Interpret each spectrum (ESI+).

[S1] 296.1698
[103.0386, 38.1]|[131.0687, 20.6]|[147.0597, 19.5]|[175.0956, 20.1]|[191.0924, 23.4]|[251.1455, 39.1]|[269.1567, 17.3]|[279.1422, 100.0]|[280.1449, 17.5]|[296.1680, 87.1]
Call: Composition C12H26NO7+; not identified further. Estimated probability 0.98. It comes off at 143 s.
Peak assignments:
  296.1680 = precursor
  279.1422 = C12H23O7+ (loss of NH3)
  269.1567 = C11H25O7+ (loss of HCN)
  191.0924 = C11H13NO2+•
  175.0956 = C8H15O4+
  131.0687 = C6H11O3+
  103.0386 = C4H7O3+

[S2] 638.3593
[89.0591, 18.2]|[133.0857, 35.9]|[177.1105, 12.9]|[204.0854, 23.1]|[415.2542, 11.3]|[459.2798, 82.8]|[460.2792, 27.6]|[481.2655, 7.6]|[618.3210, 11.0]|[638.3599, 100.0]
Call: Composition C26H56NO16+; not identified further. Class: Organooxygen compounds. Estimated probability 0.90. It comes off at 152 s.
Peak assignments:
  638.3599 = precursor
  204.0854 = C8H14NO5+
  133.0857 = C6H13O3+
  89.0591 = C4H9O2+

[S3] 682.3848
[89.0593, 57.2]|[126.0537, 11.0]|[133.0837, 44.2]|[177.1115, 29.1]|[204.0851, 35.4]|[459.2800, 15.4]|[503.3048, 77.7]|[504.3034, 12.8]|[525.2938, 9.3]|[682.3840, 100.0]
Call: Composition C28H60NO17+; not identified further. Class: Organooxygen compounds. Estimated probability 0.95. It comes off at 158 s.
Peak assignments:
  682.3840 = precursor
  503.3048 = C22H47O12+
  459.2800 = C20H43O11+
  204.0851 = C8H14NO5+
  89.0593 = C4H9O2+

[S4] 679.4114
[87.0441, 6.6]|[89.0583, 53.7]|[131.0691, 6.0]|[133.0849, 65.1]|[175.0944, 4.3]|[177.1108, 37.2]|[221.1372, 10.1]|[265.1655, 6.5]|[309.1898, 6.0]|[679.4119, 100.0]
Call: Level 3: related to the [M+H]+ ion of HO-PEG13-OH, OCCOCCOCCOCCOCCOCCOCCOCCOCCOCCOCCOCCOCCO, with +C4H8O2 (+88.0524 Da). That gives C30H62O16 ([M+H]+). The formula is firmer than the structure. It comes off at 183 s.
Peak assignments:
  679.4119 = precursor
  309.1898 = C14H29O7+
  221.1372 = C10H21O5+
  175.0944 = C8H15O4+
  133.0849 = C6H13O3+
  131.0691 = C6H11O3+
  89.0583 = C4H9O2+
  87.0441 = C4H7O2+

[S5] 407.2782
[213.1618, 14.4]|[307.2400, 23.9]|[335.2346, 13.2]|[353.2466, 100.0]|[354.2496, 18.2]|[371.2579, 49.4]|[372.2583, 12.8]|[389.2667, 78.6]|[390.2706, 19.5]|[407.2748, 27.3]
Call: Composition C24H39O5+; not identified further. Class: Steroids and steroid derivatives. Estimated probability 1.00. It comes off at 233 s.
Peak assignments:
  407.2748 = precursor
  389.2667 = C24H37O4+ (loss of H2O)
  371.2579 = C24H35O3+ (loss of 2 H2O)
  353.2466 = C24H33O2+ (loss of 3 H2O)
  335.2346 = C24H31O+ (loss of H8O4)
  307.2400 = C23H31+
  213.1618 = C16H21+

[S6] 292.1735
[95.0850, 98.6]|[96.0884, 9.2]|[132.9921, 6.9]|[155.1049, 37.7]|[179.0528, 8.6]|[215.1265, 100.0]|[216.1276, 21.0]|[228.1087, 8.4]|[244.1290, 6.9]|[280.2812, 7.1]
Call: C13H26NO6+; most likely C13H22O6 as [M+NH4]+. No structure assigned. Class: Carboxylic acids and derivatives. Estimated probability 0.95. It comes off at 255 s.
Candidates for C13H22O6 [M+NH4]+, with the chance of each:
  2,2-bis(acetyloxymethyl)pentyl acetate, CCCC(COC(C)=O)(COC(C)=O)COC(C)=O 0.10
  CCCCC(OC(C)=O)C(COC(C)=O)OC(C)=O (in silico) 0.09
  (3,5-diacetyloxy-2,4-dimethylpentyl) acetate, CC(=O)OCC(C)C(OC(C)=O)C(C)COC(C)=O 0.03
  4,5-diacetyloxyheptan-3-yl acetate, CCC(OC(C)=O)C(OC(C)=O)C(CC)OC(C)=O 0.03
  not listed 0.75
Peak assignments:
  215.1265 = C11H19O4+ (loss of C2H7NO2)
  179.0528 = C6H11O6+
  155.1049 = C9H15O2+
  95.0850 = C7H11+

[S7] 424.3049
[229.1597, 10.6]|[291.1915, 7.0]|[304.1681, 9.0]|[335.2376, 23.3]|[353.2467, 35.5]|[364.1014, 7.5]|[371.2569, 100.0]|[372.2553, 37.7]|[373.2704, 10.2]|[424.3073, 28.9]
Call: Composition C24H42NO5+; not identified further. Class: Steroids and steroid derivatives. Estimated probability 1.00. It comes off at 274 s.
Candidates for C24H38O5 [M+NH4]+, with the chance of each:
  3-alpha-7-beta-12-keto, CC(CCC(=O)O)C1CCC2C3C(O)CC4CC(O)CCC4(C)C3CC(=O)C12C 0.26
  7-Ketodeoxycholic acid, CC(CCC(=O)O)C1CCC2C3C(=O)CC4CC(O)CCC4(C)C3CC(O)C12C 0.17
  CC(CCC(=O)O)C1CCC2C3C(=CC(O)C12C)C1(C)CCC(O)CC1CC3O 0.05
  CC(CCC(=O)O)C1CCC2C3C(O)CC4CC(O)C=CC4(C)C3CC(O)C12C 0.03
  not listed 0.49
Peak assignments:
  424.3073 = precursor
  371.2569 = C24H35O3+ (loss of 2 H2O + NH3)
  353.2467 = C24H33O2+ (loss of H9NO3)

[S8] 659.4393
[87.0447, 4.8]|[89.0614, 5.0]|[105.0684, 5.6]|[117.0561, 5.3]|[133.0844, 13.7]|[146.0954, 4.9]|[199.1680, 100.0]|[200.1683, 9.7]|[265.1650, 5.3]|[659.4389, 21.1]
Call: No annotation. It comes off at 361 s.

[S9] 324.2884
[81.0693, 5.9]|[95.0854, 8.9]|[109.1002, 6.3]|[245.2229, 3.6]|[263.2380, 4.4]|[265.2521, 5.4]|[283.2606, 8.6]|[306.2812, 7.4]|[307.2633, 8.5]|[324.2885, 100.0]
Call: Composition C20H38NO2+; not identified further. Estimated probability 1.00. It comes off at 386 s.
Peak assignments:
  324.2885 = precursor
  283.2606 = C18H35O2+ (loss of C2H3N)
  265.2521 = C18H33O+ (loss of C2H5NO)
  109.1002 = C8H13+
  95.0854 = C7H11+
  81.0693 = C6H9+

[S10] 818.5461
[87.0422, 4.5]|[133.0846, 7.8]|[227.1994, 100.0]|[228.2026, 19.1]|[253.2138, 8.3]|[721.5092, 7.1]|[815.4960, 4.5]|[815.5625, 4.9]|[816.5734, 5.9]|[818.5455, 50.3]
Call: C39H80NO16+; most likely C39H76O16 as [M+NH4]+. No structure assigned. Estimated probability 0.90. It comes off at 393 s.
Candidates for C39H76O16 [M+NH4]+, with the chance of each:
  CCCCCCCCCCCC(=O)OCCOCCOCCOCCOCCOCCOCCOCCOCCOCCOCCOCCOCC(=O)OC 0.30
  CCCCCCCCCCCC(=O)OCCOCCOCCOCCOCCOCCOCCOCCOCCOCCOCCOCCOCCC(=O)O 0.23
  not listed 0.47
Peak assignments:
  818.5455 = precursor
  721.5092 = C38H73O12+ (loss of CH7NO4)
  253.2138 = C16H29O2+
  227.1994 = C14H27O2+
  133.0846 = C6H13O3+

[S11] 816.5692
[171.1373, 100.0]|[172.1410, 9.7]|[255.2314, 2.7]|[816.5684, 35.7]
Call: C40H82NO15+; most likely C40H78O15 as [M+NH4]+. No structure assigned. Estimated probability 0.98. It comes off at 418 s.
Candidates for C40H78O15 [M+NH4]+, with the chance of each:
  CCCCCCCC(=O)OCCOCCOCCOCCOCCOCCOCCOCCOCCOCCOCCOCCOC(=O)CCCCCCC 0.43
  CCCCCCCCCC(=O)OCCOCCOCCOCCOCCOCCOCCOCCOCCOCCOCCOCCOC(=O)CCCCC 0.12
  CCCCC(CC)C(=O)OCCOCCOCCOCCOCCOCCOCCOCCOCCOCCOCCOCCOC(=O)C(CC)CCCC 0.11
  CCCCCCCC(=O)OCCOCCOCCOCCOCCOCCOCCOCCOCCOCCOCCOCCOC(=O)C(CC)CCCC 0.09
  not listed 0.25
Peak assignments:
  816.5684 = precursor
  171.1373 = C10H19O2+

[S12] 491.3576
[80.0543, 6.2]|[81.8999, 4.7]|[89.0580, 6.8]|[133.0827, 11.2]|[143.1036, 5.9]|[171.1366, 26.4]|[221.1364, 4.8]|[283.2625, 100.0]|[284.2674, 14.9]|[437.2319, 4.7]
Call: Composition C26H51O8+; not identified further. Estimated probability 0.92. It comes off at 438 s.
Candidates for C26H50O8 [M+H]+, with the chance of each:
  CCCCCCCCCCCCCCCC(=O)OCCOCCOCCOCCOCC(=O)O 0.14
  CCCCC(CC)C(=O)OCCOCCOCCOCCOCCOC(=O)C(CC)CCCC 0.05
  CCCCCCCC(=O)OCCOCCOCCOCCOCCOC(=O)CCCCCCC 0.04
  CCCCCCCC(=O)OCCOCCOCCOCCOCCOC(=O)C(CC)CCCC 0.03
  not listed 0.74
Peak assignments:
  283.2625 = C18H35O2+
  221.1364 = C10H21O5+
  171.1366 = C10H19O2+

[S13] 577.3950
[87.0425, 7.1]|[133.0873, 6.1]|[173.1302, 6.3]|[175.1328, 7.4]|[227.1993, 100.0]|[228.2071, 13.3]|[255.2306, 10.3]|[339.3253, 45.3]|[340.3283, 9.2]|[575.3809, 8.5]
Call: Composition C30H57O10+; not identified further. Estimated probability 0.91. It comes off at 517 s.
Candidates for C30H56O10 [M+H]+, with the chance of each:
  CCCCCCCCCCCC(O)CC(=O)OC(CCCCCCC)CC(=O)OC1OC(CO)C(O)C(O)C1O 0.19
  C=C(C)C(=O)OCCOCCOCCOCCOCCOCCOCCOC(=O)CCCCCCCCCCC 0.13
  CCCCCCCCCCCC(CC(=O)OC(=O)CC(O)CCCCCCC)OC1OC(CO)C(O)C(O)C1O 0.05
  not listed 0.63
Peak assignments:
  339.3253 = C22H43O2+
  255.2306 = C16H31O2+
  227.1993 = C14H27O2+
  175.1328 = C9H19O3+
  87.0425 = C4H7O2+

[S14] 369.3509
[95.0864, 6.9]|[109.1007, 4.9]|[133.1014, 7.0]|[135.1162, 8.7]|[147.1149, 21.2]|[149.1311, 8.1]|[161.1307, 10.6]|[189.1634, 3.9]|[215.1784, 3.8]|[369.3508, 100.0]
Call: Composition C27H45+; not identified further. Class: Steroids and steroid derivatives. Estimated probability 1.00. It comes off at 575 s.
Peak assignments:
  369.3508 = precursor
  215.1784 = C16H23+
  189.1634 = C14H21+
  161.1307 = C12H17+
  149.1311 = C11H17+
  147.1149 = C11H15+
  135.1162 = C10H15+
  109.1007 = C8H13+

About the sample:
Organism or sample type: Homo sapiens
Instrument: maXis impact HD
Preparation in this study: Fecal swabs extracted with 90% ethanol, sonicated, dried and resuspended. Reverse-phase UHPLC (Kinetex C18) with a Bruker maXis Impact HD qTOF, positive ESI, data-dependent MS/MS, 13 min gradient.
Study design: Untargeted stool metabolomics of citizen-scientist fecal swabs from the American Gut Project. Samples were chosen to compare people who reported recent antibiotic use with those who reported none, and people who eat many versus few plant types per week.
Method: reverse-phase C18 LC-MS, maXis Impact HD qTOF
Material: stool (fecal swab)
Extract: 90% ethanol-water
Title: American Gut Phase 1 - Metabolomics
Repository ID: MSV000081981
